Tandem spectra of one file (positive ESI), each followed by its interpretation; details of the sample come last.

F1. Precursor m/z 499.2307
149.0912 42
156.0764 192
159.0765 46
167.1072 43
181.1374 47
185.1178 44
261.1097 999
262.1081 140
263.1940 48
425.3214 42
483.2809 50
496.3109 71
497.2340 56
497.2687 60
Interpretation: The ion is C26H36NaO8+. tR 249 s.
Annotated peaks: 261.1097 C13H18NaO4+ | 185.1178 C10H17O3+ | 167.1072 C10H15O2+

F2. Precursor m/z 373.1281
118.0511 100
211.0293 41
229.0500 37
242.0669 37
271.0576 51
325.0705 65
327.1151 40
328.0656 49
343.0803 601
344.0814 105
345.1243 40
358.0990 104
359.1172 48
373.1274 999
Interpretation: C20H21O7+; most likely C20H20O7 as [M+H]+. No structure assigned. Likely class: Flavonoids. tR 299 s.
Structure candidates for C20H20O7 [M+H]+, most likely first: Tangeritin, COc1ccc(-c2cc(=O)c3c(OC)c(OC)c(OC)c(OC)c3o2)cc1: 0.25 | Auranetin, COc1ccc(-c2oc3c(OC)c(OC)c(OC)cc3c(=O)c2OC)cc1: 0.04 | other: 0.71
Annotated peaks: 373.1274 C20H21O7+ (precursor) | 343.0803 C18H15O7+ loss of C2H6 | 325.0705 C18H13O6+ loss of C2H8O | 229.0500 C13H9O4+

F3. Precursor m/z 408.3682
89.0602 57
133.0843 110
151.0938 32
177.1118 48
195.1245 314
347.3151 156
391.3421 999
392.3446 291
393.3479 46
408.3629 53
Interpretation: The ion is C22H50NO5+. This ion alone may not settle the call. tR 447 s.
Annotated peaks: 391.3421 C22H47O5+ loss of NH3 | 347.3151 C20H43O4+ loss of C2H7NO

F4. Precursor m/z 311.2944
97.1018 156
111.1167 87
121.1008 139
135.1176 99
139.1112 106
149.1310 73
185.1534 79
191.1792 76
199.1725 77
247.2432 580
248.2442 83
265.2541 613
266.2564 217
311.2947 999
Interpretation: The ion is C20H39O2+. Likely class: Fatty Acyls. tR 462 s.
Annotated peaks: 311.2947 C20H39O2+ (precursor) | 265.2541 C18H33O+ loss of C2H6O | 247.2432 C18H31+ loss of C2H8O2 | 185.1534 C11H21O2+ | 139.1112 C9H15O+ | 135.1176 C10H15+ | 121.1008 C9H13+ | 111.1167 C8H15+ | 97.1018 C7H13+

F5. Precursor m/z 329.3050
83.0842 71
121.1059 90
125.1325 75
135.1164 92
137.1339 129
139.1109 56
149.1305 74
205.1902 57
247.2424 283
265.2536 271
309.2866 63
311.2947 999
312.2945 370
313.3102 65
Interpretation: The ion is C20H41O3+. This ion alone may not settle the call. tR 462 s.
Annotated peaks: 311.2947 C20H39O2+ loss of H2O | 265.2536 C18H33O+ loss of C2H8O2 | 247.2424 C18H31+ loss of C2H10O3 | 135.1164 C10H15+ | 125.1325 C9H17+

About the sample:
Organism or sample type: Homo sapiens
MS platform: maXis
Preparation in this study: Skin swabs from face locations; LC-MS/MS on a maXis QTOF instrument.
This injection: time: day 1, 0 hours after first use; material: facial skin swab; treatment: Colgate facial cleanser
Title: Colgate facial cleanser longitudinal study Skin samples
